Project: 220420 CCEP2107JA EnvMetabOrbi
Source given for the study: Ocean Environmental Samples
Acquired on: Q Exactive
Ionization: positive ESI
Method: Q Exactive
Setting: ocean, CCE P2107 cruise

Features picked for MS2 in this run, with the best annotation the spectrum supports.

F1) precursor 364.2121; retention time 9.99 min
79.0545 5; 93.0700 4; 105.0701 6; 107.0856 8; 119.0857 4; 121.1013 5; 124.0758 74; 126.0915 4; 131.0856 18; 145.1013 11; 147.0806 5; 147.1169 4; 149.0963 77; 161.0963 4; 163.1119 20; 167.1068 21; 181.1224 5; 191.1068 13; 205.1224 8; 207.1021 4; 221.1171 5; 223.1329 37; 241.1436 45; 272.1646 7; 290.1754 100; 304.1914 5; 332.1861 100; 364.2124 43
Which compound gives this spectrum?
Composition C20H30NO5+; not identified further. Confidence 0.99.
Peaks: 79.0545: C6H7+; 93.0700: C7H9+; 105.0701: C8H9+; 107.0856: C8H11+; 119.0857: C9H11+; 121.1013: C9H13+; 124.0758: C7H10NO+; 126.0915: C7H12NO+; 131.0856: C10H11+; 145.1013: C11H13+; 147.0806: C10H11O+; 149.0963: C10H13O+; 161.0963: C11H13O+; 163.1119: C11H15O+; 167.1068: C10H15O2+ (loss of C10H15NO3); 181.1224: C11H17O2+ (loss of C9H13NO3); 191.1068: C12H15O2+ (loss of C8H15NO3); 205.1224: C13H17O2+ (loss of C7H13NO3); 207.1021: C12H15O3+ (loss of C8H15NO2); 221.1171: C13H17O3+ (loss of C7H13NO2); 223.1329: C13H19O3+ (loss of C7H11NO2); 241.1436: C13H21O4+ (loss of C7H9NO); 272.1646: C17H22NO2+ (loss of C3H8O3); 290.1754: C17H24NO3+ (loss of C3H6O2); 304.1914: C18H26NO3+ (loss of C2H4O2); 332.1861: C19H26NO4+ (loss of CH4O); 364.2124: precursor

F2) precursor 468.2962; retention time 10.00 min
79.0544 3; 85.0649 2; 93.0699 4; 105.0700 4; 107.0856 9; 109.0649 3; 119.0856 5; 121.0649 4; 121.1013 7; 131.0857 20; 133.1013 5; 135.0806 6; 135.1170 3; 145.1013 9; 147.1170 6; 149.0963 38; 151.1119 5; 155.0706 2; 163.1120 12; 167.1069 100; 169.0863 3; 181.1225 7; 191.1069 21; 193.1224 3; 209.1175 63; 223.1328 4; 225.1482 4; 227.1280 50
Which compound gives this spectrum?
Ion C25H42NO7+, likely [M+NH4]+ of C25H38O7; structure open. Confidence 0.98.
Peaks: 93.0699: C7H9+; 105.0700: C8H9+; 107.0856: C8H11+; 119.0856: C9H11+; 121.1013: C9H13+; 131.0857: C10H11+; 133.1013: C10H13+; 135.0806: C9H11O+; 145.1013: C11H13+; 147.1170: C11H15+; 149.0963: C10H13O+; 151.1119: C10H15O+; 163.1120: C11H15O+; 167.1069: C10H15O2+; 181.1225: C11H17O2+; 191.1069: C12H15O2+; 209.1175: C12H17O3+; 227.1280: C12H19O4+

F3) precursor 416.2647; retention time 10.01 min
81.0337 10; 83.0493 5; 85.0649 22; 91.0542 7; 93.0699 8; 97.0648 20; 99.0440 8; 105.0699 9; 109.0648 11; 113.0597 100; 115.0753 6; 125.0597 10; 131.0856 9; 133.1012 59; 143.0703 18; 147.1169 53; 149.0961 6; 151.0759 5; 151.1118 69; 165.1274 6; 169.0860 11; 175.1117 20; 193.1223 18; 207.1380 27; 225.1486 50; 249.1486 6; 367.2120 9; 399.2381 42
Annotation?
Ion C21H38NO7+, likely [M+NH4]+ of C21H34O7; structure open. Confidence 1.00.
Peaks: 81.0337: C5H5O+; 83.0493: C5H7O+; 85.0649: C5H9O+; 91.0542: C7H7+; 93.0699: C7H9+; 97.0648: C6H9O+; 99.0440: C5H7O2+; 105.0699: C8H9+; 109.0648: C7H9O+; 113.0597: C6H9O2+; 115.0753: C6H11O2+; 125.0597: C7H9O2+; 131.0856: C10H11+; 133.1012: C10H13+; 143.0703: C7H11O3+; 147.1169: C11H15+; 149.0961: C10H13O+; 151.0759: C9H11O2+; 151.1118: C10H15O+; 165.1274: C11H17O+; 169.0860: C9H13O3+; 175.1117: C12H15O+; 193.1223: C12H17O2+; 207.1380: C13H19O2+; 225.1486: C13H21O3+ (loss of C8H17NO4); 367.2120: C20H31O6+ (loss of CH7NO); 399.2381: C21H35O7+ (loss of NH3)

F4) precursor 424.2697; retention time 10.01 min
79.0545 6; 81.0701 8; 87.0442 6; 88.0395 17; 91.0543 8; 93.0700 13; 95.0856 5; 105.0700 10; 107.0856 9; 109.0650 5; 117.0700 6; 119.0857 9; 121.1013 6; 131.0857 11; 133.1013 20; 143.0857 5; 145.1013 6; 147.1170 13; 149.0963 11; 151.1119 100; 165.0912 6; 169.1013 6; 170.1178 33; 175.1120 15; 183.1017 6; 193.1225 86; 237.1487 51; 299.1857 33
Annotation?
Composition C23H38NO6+; not identified further. Confidence 0.96.
Peaks: 79.0545: C6H7+; 81.0701: C6H9+; 87.0442: C4H7O2+; 88.0395: C3H6NO2+; 91.0543: C7H7+; 93.0700: C7H9+; 95.0856: C7H11+; 105.0700: C8H9+; 107.0856: C8H11+; 109.0650: C7H9O+; 117.0700: C9H9+; 119.0857: C9H11+; 121.1013: C9H13+; 131.0857: C10H11+; 133.1013: C10H13+; 143.0857: C11H11+; 145.1013: C11H13+; 147.1170: C11H15+; 149.0963: C10H13O+; 151.1119: C10H15O+; 165.0912: C10H13O2+; 169.1013: C13H13+; 170.1178: C9H16NO2+; 175.1120: C12H15O+; 183.1017: C10H15O3+; 193.1225: C12H17O2+; 237.1487: C14H21O3+ (loss of C9H17NO3); 299.1857: C16H27O5+ (loss of C7H11NO)

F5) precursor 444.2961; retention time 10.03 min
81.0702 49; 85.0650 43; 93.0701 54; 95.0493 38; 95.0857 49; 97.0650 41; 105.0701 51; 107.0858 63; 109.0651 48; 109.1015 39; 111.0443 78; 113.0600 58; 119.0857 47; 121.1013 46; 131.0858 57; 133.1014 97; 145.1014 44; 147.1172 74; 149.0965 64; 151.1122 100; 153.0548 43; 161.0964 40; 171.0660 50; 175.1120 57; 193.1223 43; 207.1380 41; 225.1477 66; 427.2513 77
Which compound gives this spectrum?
Ion C23H42NO7+, likely [M+NH4]+ of C23H38O7; structure open. Confidence 0.97.
Peaks: 81.0702: C6H9+; 85.0650: C5H9O+; 93.0701: C7H9+; 95.0493: C6H7O+; 95.0857: C7H11+; 97.0650: C6H9O+; 105.0701: C8H9+; 107.0858: C8H11+; 109.0651: C7H9O+; 109.1015: C8H13+; 111.0443: C6H7O2+; 113.0600: C6H9O2+; 119.0857: C9H11+; 121.1013: C9H13+; 131.0858: C10H11+; 133.1014: C10H13+; 145.1014: C11H13+; 147.1172: C11H15+; 149.0965: C10H13O+; 151.1122: C10H15O+; 153.0548: C8H9O3+; 161.0964: C11H13O+; 171.0660: C8H11O4+; 175.1120: C12H15O+; 193.1223: C12H17O2+; 207.1380: C13H19O2+

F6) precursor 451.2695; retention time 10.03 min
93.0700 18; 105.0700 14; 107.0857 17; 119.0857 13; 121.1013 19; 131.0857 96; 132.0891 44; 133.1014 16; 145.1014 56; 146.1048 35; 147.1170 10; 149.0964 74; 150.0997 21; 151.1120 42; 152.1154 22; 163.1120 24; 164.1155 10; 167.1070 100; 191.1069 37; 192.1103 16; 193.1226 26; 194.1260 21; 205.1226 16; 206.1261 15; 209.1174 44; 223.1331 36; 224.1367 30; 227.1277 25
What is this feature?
Composition C25H39O7+; not identified further. Confidence 0.98.
Peaks: 93.0700: C7H9+; 105.0700: C8H9+; 107.0857: C8H11+; 119.0857: C9H11+; 121.1013: C9H13+; 131.0857: C10H11+; 133.1014: C10H13+; 145.1014: C11H13+; 147.1170: C11H15+; 149.0964: C10H13O+; 151.1120: C10H15O+; 163.1120: C11H15O+; 167.1070: C10H15O2+; 191.1069: C12H15O2+; 193.1226: C12H17O2+; 205.1226: C13H17O2+; 209.1174: C12H17O3+; 223.1331: C13H19O3+; 227.1277: C12H19O4+

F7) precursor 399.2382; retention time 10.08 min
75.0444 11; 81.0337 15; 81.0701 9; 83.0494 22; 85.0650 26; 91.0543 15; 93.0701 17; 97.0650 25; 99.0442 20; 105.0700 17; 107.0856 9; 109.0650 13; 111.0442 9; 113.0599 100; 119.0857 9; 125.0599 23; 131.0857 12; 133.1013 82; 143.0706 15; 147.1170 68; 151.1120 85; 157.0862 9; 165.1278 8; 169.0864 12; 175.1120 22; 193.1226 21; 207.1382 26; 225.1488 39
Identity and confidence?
Composition C21H35O7+; not identified further. Confidence 0.99.
Peaks: 75.0444: C3H7O2+; 81.0337: C5H5O+; 81.0701: C6H9+; 83.0494: C5H7O+; 85.0650: C5H9O+; 91.0543: C7H7+; 93.0701: C7H9+; 97.0650: C6H9O+; 99.0442: C5H7O2+; 105.0700: C8H9+; 107.0856: C8H11+; 109.0650: C7H9O+; 111.0442: C6H7O2+; 113.0599: C6H9O2+; 119.0857: C9H11+; 125.0599: C7H9O2+; 131.0857: C10H11+; 133.1013: C10H13+; 143.0706: C7H11O3+; 147.1170: C11H15+; 151.1120: C10H15O+; 157.0862: C8H13O3+; 165.1278: C11H17O+; 169.0864: C9H13O3+; 175.1120: C12H15O+; 193.1226: C12H17O2+; 207.1382: C13H19O2+ (loss of C8H16O5); 225.1488: C13H21O3+ (loss of C8H14O4)

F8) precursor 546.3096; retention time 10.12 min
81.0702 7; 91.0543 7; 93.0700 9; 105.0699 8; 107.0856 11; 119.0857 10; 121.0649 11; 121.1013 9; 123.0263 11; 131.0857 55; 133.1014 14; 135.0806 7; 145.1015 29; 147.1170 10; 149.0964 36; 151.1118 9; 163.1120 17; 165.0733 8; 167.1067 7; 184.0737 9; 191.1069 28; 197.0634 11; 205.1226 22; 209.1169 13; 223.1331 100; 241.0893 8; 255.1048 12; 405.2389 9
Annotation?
Ion C27H48NO8S+, likely [M+NH4]+ of C27H44O8S; structure open. Confidence 0.95.
Peaks: 81.0702: C6H9+; 91.0543: C7H7+; 93.0700: C7H9+; 105.0699: C8H9+; 107.0856: C8H11+; 119.0857: C9H11+; 121.0649: C8H9O+; 121.1013: C9H13+; 123.0263: C7H7S+; 131.0857: C10H11+; 133.1014: C10H13+; 135.0806: C9H11O+; 145.1015: C11H13+; 147.1170: C11H15+; 149.0964: C10H13O+; 151.1118: C10H15O+; 163.1120: C11H15O+; 165.0733: C10H13S+; 167.1067: C10H15O2+; 191.1069: C12H15O2+; 197.0634: C10H13O2S+; 205.1226: C13H17O2+; 209.1169: C12H17O3+; 223.1331: C13H19O3+; 241.0893: C12H17O3S+; 255.1048: C13H19O3S+
